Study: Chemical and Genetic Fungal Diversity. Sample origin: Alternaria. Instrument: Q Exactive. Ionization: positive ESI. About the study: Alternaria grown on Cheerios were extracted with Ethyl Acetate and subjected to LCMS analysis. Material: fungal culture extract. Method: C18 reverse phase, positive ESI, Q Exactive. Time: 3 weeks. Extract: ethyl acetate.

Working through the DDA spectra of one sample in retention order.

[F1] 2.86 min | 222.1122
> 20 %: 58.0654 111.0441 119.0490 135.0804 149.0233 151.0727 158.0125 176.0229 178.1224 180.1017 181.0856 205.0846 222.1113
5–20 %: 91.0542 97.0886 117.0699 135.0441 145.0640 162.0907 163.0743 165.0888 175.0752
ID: Composition C12H16NO3+; not identified further. (p = 0.99)

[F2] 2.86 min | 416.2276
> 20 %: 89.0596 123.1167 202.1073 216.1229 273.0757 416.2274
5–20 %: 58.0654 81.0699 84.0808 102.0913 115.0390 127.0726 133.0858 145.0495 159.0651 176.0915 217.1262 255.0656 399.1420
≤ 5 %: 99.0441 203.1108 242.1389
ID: Assigned ions: 216.1229 C10H18NO4+, 202.1073 C9H16NO4+, 159.0651 C7H11O4+, 123.1167 C9H15+, 89.0596 C4H9O2+, 81.0699 C6H9+. Likely formula C20H33NO8 ([M+H]+, ion C20H34NO8+). (p = 0.94)

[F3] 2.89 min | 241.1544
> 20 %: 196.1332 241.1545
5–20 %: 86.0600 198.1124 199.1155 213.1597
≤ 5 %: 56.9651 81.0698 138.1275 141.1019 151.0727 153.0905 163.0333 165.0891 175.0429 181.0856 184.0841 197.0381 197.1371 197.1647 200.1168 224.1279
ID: Tentative composition C12H21N2O3+. (p = 0.77)

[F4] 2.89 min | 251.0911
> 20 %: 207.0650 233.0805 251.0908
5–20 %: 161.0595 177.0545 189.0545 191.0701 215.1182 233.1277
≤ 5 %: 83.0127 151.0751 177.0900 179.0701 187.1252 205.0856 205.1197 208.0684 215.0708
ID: Main product ions: 233.0805 C13H13O4+, 207.0650 C11H11O4+, 191.0701 C11H11O3+. Likely formula C13H14O5 ([M+H]+, ion C13H15O5+). (p = 0.97)

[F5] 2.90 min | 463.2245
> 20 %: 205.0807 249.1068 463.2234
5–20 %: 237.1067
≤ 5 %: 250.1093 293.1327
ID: No confident match or formula.

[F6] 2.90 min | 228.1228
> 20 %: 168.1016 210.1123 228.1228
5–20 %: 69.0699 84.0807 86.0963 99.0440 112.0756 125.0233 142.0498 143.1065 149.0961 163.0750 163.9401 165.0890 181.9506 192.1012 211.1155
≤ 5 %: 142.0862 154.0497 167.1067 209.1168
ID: Main product ions: 210.1123 C11H16NO3+, 168.1016 C9H14NO2+, 86.0963 C5H12N+. Likely formula C11H17NO4 ([M+H]+, ion C11H18NO4+). (p = 0.81)

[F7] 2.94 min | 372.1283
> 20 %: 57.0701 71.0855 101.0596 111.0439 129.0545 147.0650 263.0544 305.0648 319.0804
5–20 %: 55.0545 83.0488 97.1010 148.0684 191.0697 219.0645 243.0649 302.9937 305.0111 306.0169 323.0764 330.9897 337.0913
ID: Fragments: 147.0650 C6H11O4+, 129.0545 C6H9O3+, 111.0439 C6H7O2+, 101.0596 C5H9O2+. Likely formula C16H18O9 ([M+NH4]+, ion C16H22NO9+). (p = 0.95)

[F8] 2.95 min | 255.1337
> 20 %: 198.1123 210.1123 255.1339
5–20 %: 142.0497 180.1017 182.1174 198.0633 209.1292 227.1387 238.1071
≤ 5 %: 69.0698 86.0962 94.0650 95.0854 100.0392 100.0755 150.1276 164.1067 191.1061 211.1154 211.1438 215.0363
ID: Assigned ions: 238.1071 C12H16NO4+, 227.1387 C11H19N2O3+, 210.1123 C11H16NO3+, 198.1123 C10H16NO3+, 180.1017 C10H14NO2+, 142.0497 C6H8NO3+. Likely formula C12H18N2O4 ([M+H]+, ion C12H19N2O4+). (p = 0.82)

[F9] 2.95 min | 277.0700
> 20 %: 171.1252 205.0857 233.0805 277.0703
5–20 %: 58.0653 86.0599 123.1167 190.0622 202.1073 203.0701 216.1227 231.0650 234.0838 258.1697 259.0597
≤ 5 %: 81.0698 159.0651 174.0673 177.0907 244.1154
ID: Likely formula C14H12O6 ([M+H]+, ion C14H13O6+). (p = 0.90)

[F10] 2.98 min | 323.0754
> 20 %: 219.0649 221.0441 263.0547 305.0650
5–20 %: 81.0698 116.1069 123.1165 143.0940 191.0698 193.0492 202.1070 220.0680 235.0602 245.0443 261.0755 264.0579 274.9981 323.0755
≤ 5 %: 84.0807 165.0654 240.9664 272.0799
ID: Fragments: 263.0547 C13H11O6+, 219.0649 C12H11O4+. Composition C15H15O8+; not identified further. (p = 1.00)

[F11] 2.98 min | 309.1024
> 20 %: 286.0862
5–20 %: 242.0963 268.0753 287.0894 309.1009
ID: Not annotated.

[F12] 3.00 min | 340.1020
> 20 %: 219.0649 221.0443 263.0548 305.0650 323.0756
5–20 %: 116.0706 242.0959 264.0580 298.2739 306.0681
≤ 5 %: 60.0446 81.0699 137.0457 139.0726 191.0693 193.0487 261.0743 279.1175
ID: Peaks explained: 305.0650 C15H13O7+, 263.0548 C13H11O6+, 219.0649 C12H11O4+. Likely formula C15H14O8 ([M+NH4]+, ion C15H18NO8+). (p = 0.98)
